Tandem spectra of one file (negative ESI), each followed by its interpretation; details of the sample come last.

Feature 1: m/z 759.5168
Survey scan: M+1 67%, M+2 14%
82.0662,6; 152.9966,15 (C3H6O5P-); 267.2328,100 (C17H31O2-); 268.2371,8; 281.2485,93 (C18H33O2-); 282.2516,8; 759.5239,58 (C41H76O10P- (precursor))
Annotation: Head-group and chain ions give phosphatidylglycerol (or its isomer BMP): PG 17:1_18:1, C41H77O10P, [M-H]-. RT = 604 s Energy setting: 30.

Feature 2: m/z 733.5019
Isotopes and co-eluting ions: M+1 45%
152.9959,10 (C3H6O5P-); 169.9200,5; 171.0071,7 (C3H8O6P-); 255.2335,30 (C16H31O2-); 256.2390,4; 267.2331,100 (C17H31O2-); 268.2359,8; 301.1723,4; 391.2333,5; 733.5005,40 (C39H74O10P- (precursor))
Annotation: phosphatidylglycerol (or its isomer BMP); PG 16:0_17:1; C39H75O10P; [M-H]-. RT = 604 s Energy setting: 30.

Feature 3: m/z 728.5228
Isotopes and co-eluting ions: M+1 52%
168.0437,8 (C4H11NO4P-); 239.2019,19 (C15H27O2-); 241.2171,38 (C15H29O2-); 253.2171,96 (C16H29O2-); 254.2213,7; 267.2329,55 (C17H31O2-); 279.2329,100 (C18H31O2-); 280.2383,7; 281.2484,44 (C18H33O2-); 728.5244,15 (C40H75NO8P- (precursor))
Annotation: C40H75NO8P-; most likely C40H76NO8P as [M-H]-. No structure assigned. Class: Glycerophospholipids. (p = 0.99). RT = 605 s Energy setting: 30.

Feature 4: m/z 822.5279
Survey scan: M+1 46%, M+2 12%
198.0164,4 (C4H9NO6P-); 203.1810,5 (C15H23-); 257.2275,19 (C19H29-); 283.2642,64 (C18H35O2-); 284.2683,4; 301.2173,100 (C20H29O2-); 302.2197,5; 538.3212,6; 790.5067,3; 822.5293,23 (C45H77NO10P- (precursor))
Annotation: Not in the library, but it fragments like PE 38:5 offset by +58.0055 = +C2H2O2. Formula C45H78NO10P, [M-H]-. RT = 606 s Energy setting: 30.

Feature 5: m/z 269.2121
57.0347,10 (C3H5O-); 59.0141,12 (C2H3O2-); 95.0505,10 (C6H7O- (loss of C10H22O2)); 269.2129,100 (C16H29O3- (precursor))
Annotation: Ion formula C16H29O3-; adduct and structure open. (p = 0.96). RT = 608 s Energy setting: 30.

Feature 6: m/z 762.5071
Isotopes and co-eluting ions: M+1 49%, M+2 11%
140.0117,8 (C2H7NO4P-); 196.0379,6 (C5H11NO5P-); 203.1803,4 (C15H23-); 257.2275,21 (C19H29-); 281.2487,71 (C18H33O2-); 282.2518,4; 301.2173,100 (C20H29O2-); 302.2207,5; 478.2940,11 (C23H45NO7P-); 762.5080,11 (C43H73NO8P- (precursor))
Annotation: Fragments are those of a phosphatidylethanolamine. Mass fits PE 18:1_20:5, C43H74NO8P, as [M-H]-. RT = 609 s Energy setting: 30.

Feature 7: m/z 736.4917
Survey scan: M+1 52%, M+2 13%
140.0119,10 (C2H7NO4P-); 196.0385,8 (C5H11NO5P-); 203.1813,5 (C15H23-); 255.2329,80 (C16H31O2-); 256.2362,5; 257.2272,23 (C19H29-); 301.2173,100 (C20H29O2-); 302.2206,9; 452.2774,11 (C21H43NO7P-); 736.4940,9 (C41H71NO8P- (precursor))
Annotation: Lipid: PE 16:0_20:5 (C41H72NO8P, [M-H]-). RT = 611 s Energy setting: 30.

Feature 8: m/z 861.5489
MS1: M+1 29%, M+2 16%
152.9959,8 (C3H6O5P-); 223.0016,5 (C6H8O7P-); 241.0119,25 (C6H10O8P-); 241.7301,4; 281.2486,68 (C18H33O2-); 282.2523,6; 297.0410,5 (C16H9O6-); 417.2413,18 (C21H38O6P-); 579.2933,13 (C27H48O11P-); 861.5501,100 (C45H82O13P- (precursor))
Annotation: Fragments are those of a phosphatidylinositol. Mass fits PI 18:1_18:1, C45H83O13P, as [M-H]-. RT = 616 s Energy setting: 30.

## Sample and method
Acquired on: Thermo Orbitrap ID-X Tribrid
Run type: pooled QC
Method: negative mode lipidomics, C18
Run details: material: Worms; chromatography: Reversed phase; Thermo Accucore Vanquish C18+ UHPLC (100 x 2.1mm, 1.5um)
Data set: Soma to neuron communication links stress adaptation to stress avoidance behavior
